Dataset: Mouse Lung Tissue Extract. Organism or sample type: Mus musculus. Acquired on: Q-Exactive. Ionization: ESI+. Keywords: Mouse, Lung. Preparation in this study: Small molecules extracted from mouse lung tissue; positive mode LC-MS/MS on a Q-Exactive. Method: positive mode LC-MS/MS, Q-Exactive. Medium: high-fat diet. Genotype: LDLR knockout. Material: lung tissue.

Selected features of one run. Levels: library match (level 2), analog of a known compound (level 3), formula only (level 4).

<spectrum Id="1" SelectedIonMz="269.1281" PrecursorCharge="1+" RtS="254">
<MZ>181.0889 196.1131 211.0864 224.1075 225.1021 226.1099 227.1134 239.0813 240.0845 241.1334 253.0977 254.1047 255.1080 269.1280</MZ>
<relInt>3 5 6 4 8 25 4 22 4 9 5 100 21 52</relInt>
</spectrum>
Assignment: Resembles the [M+H]+ spectrum of O-Methylaegelenin (COc1ccc(-c2cnc(-c3cccnc3)o2)cc1, m/z 253.0972); the precursor differs by +CH4. So [M+H]+ of C16H16N2O2. The scaffold is a hypothesis.
Peaks:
- 211.0864: C13H11N2O+ (C3H6O lost)
- 225.1021: C14H13N2O+ (C2H4O lost)
- 226.1099: C14H14N2O+•
- 239.0813: C14H11N2O2+ (C2H6 lost)
- 241.1334: C15H17N2O+ (CO lost)
- 253.0977: C15H13N2O2+ (CH4 lost)
- 254.1047: C15H14N2O2+•
- 269.1280: C16H17N2O2+ precursor

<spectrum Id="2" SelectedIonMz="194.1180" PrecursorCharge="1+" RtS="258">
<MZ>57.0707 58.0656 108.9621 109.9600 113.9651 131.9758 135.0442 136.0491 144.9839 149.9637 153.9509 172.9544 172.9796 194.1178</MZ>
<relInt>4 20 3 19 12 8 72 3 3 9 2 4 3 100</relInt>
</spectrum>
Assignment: Ion formula C11H16NO2+; adduct and structure open.
Peaks:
- 57.0707: C4H9+ (C7H7NO2 lost)
- 58.0656: C3H8N+ (C8H8O2 lost)
- 135.0442: C8H7O2+ (C3H9N lost)
- 194.1178: C11H16NO2+ precursor
Structure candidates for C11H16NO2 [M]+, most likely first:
- (4-carboxyphenyl)methyl-trimethylazanium, C[N+](C)(C)Cc1ccc(C(=O)O)cc1, p=22%
- (3-carboxyphenyl)methyl-trimethylazanium, C[N+](C)(C)Cc1cccc(C(=O)O)c1, p=6%
- not listed, p=72%

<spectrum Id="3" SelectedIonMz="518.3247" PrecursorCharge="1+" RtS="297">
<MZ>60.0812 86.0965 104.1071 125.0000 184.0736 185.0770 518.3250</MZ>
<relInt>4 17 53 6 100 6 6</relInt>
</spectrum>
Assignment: Lipid: LPC 18:3 (C26H48NO7P, [M+H]+).
Peaks:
- 86.0965: C5H12N+
- 104.1071: C5H14NO+
- 125.0000: C2H6O4P+
- 184.0736: C5H15NO4P+
- 518.3250: C26H49NO7P+ precursor

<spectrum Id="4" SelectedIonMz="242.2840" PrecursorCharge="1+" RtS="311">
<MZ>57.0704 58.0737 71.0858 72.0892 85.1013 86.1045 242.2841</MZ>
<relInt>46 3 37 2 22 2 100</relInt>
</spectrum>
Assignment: Ion formula C16H36N+; adduct and structure open. Class: Organonitrogen compounds.
Peaks:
- 57.0704: C4H9+ (C12H27N lost)
- 71.0858: C5H11+ (C11H25N lost)
- 85.1013: C6H13+ (C10H23N lost)
- 242.2841: C16H36N+ precursor

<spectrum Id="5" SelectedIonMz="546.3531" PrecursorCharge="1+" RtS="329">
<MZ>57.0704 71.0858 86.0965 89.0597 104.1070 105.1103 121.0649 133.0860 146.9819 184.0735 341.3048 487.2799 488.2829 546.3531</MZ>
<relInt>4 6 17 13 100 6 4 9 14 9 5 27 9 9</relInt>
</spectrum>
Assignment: Lipid LPC 18:0 (C26H54NO7P, [M+Na]+), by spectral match. Belongs to lysophosphatidylcholine.
Peaks:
- 57.0704: C4H9+
- 71.0858: C5H11+
- 86.0965: C5H12N+
- 104.1070: C5H14NO+
- 146.9819: C2H5NaO4P+
- 341.3048: C21H41O3+
- 487.2799: C23H45NaO7P+ (C3H9N lost)
- 546.3531: C26H54NNaO7P+ precursor
